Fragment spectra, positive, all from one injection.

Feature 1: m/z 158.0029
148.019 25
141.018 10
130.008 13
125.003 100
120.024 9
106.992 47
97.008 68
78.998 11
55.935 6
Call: Unassigned. RT = 10.0 min

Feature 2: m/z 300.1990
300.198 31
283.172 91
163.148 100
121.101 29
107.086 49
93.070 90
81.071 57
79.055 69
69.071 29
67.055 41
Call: Ion formula C16H30NO2S+; adduct and structure open. Confidence 0.93. RT = 6.5 min

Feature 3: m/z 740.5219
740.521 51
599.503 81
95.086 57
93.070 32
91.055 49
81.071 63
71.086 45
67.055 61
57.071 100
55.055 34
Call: Ion formula C41H75NO8P+; adduct and structure open. Class: Glycerophospholipids. Confidence 1.00. RT = 13.5 min

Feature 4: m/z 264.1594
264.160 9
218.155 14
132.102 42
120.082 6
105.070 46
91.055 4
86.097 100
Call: Likely formula C15H21NO3 ([M+H]+, ion C15H22NO3+). Class: Carboxylic acids and derivatives. Confidence 0.99. RT = 6.8 min

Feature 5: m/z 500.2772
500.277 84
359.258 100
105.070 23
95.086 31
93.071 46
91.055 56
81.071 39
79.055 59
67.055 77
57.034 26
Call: lysophosphatidylethanolamine; LPE 20:5; C25H42NO7P; [M+H]+. The chain is known only by its carbons and double bonds. RT = 8.8 min

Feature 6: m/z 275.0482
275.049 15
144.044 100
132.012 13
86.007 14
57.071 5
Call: Likely formula C13H10N2O3S ([M+H]+, ion C13H11N2O3S+). Confidence 0.98. RT = 6.3 min.
Possible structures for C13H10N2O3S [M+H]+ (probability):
- 0.49 Indolokine A4, O=C(C1=NC(C(=O)O)CS1)c1c[nH]c2ccccc12
- 0.51 other

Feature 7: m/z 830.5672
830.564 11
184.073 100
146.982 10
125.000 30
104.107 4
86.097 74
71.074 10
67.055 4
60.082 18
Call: Ion formula C46H82NNaO8P+; adduct and structure open. Class: Glycerophospholipids. Confidence 0.92. RT = 13.5 min

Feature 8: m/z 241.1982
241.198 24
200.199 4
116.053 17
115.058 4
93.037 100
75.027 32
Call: No confident match or formula. RT = 8.6 min

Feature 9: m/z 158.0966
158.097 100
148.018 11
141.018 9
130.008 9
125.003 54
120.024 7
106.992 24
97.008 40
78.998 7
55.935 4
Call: Unassigned. RT = 9.3 min

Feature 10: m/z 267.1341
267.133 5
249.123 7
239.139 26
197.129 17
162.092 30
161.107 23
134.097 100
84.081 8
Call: Likely formula C13H18N2O4 ([M+H]+, ion C13H19N2O4+). Confidence 0.90. RT = 5.4 min.
Possible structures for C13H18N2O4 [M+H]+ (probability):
- 0.19 CC(=O)NC(CCCCn1cccc1C=O)C(=O)O (in silico)
- 0.81 other

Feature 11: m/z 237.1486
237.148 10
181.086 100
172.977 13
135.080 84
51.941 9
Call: Ion formula C14H21O3+; adduct and structure open. Confidence 1.00. RT = 7.2 min

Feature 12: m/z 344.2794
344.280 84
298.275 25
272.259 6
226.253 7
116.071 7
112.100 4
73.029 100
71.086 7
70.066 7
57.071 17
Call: Ion formula probably C19H38NO4+. Confidence 0.74. RT = 8.2 min

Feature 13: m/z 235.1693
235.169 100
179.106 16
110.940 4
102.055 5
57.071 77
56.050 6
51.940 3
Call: Likely formula C15H22O2 ([M+H]+, ion C15H23O2+). Confidence 0.95. RT = 11.2 min.
Possible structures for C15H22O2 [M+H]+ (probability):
- 0.33 3,5-Ditert-butyl-4-hydroxybenzaldehyde, CC(C)(C)c1cc(C=O)cc(C(C)(C)C)c1O
- 0.03 3,5-Di-tert-butylsalicylaldehyde, CC(C)(C)c1cc(C=O)c(O)c(C(C)(C)C)c1
- 0.64 other

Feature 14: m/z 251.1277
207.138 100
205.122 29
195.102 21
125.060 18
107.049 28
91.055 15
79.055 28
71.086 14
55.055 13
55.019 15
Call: Ion formula C14H19O4+; adduct and structure open. Confidence 0.99. RT = 7.9 min

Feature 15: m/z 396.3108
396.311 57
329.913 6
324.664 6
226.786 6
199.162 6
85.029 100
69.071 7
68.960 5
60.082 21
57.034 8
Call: Ion formula C23H42NO4+; adduct and structure open. Class: Fatty Acyls. Confidence 1.00. RT = 8.3 min

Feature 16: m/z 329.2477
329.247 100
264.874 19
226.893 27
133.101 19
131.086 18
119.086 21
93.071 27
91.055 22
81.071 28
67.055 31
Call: Ion formula C22H33O2+; adduct and structure open. Class: Fatty Acyls. Confidence 1.00. RT = 13.9 min

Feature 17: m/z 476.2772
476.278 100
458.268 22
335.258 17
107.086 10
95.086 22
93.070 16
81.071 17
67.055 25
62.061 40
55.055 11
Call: Fragments are those of a lysophosphatidylethanolamine. Mass fits LPE 18:3, C23H42NO7P, as [M+H]+. RT = 9.0 min

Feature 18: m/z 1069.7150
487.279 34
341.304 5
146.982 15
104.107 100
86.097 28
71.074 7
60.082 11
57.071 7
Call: Ion formula C52H108N2NaO14P2+; adduct and structure open. Class: Glycerophospholipids. Confidence 0.99. RT = 12.9 min

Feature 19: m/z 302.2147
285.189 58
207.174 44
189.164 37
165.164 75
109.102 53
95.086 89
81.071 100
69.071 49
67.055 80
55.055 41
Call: Ion formula probably C16H32NO2S+. Confidence 0.81. RT = 7.0 min

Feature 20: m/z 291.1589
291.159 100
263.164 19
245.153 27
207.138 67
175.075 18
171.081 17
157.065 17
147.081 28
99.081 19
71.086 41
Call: Ion formula C17H23O4+; adduct and structure open. Confidence 0.98. RT = 8.5 min

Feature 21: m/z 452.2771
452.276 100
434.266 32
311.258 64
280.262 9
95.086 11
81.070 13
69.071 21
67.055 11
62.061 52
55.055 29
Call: Fragments are those of a lysophosphatidylethanolamine. Mass fits LPE 16:1, C21H42NO7P, as [M+H]+. RT = 9.3 min

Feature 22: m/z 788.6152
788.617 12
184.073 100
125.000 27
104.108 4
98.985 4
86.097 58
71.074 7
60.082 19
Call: Level 3: PC 36:1 | C44H86NO8P | [M+H]+. RT = 12.3 min

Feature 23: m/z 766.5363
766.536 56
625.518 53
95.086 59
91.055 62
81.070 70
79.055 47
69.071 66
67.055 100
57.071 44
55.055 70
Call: Precursor ion composition C43H77NO8P+; no structure assigned. RT = 13.8 min

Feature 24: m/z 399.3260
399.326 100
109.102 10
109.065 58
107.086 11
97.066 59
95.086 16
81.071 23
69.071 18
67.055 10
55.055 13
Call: Ion formula C27H43O2+; adduct and structure open. Class: Steroids and steroid derivatives. Confidence 1.00. RT = 14.2 min

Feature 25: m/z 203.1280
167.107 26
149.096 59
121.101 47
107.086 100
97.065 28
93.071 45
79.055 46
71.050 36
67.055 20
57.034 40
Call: Likely formula C10H18O4 ([M+H]+, ion C10H19O4+). Confidence 0.94. RT = 5.1 min

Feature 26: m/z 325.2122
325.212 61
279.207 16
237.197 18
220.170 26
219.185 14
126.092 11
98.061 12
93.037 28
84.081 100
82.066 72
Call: Ion formula C17H29N2O4+; adduct and structure open. Class: Carboxylic acids and derivatives. Confidence 0.99. RT = 5.6 min

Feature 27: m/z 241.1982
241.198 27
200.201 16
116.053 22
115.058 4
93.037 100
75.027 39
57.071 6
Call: Unknown. RT = 10.7 min

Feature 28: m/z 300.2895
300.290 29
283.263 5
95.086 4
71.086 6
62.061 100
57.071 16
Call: [M+H]+ of Palmitoylethanolamide (C18H37NO2); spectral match. CCCCCCCCCCCCCCCC(=O)NCCO Shorthand NAE 16:0. Chain, branch and double-bond positions are not determined. Class: Organic acids and derivatives / Carboximidic acids and derivatives. RT = 13.6 min

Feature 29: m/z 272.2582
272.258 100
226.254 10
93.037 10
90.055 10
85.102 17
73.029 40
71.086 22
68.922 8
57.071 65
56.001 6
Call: Ion formula C16H34NO2+; adduct and structure open. Confidence 0.99. RT = 7.5 min

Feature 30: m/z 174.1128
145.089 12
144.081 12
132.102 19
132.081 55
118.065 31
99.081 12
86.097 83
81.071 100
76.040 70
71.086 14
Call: Likely formula C8H15NO3 ([M+H]+, ion C8H16NO3+). Class: Carboxylic acids and derivatives. Confidence 0.98. RT = 5.3 min

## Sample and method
Species: Mus musculus domesticus
Mass spectrometer: Q Exactive
This injection: material: serum
Project: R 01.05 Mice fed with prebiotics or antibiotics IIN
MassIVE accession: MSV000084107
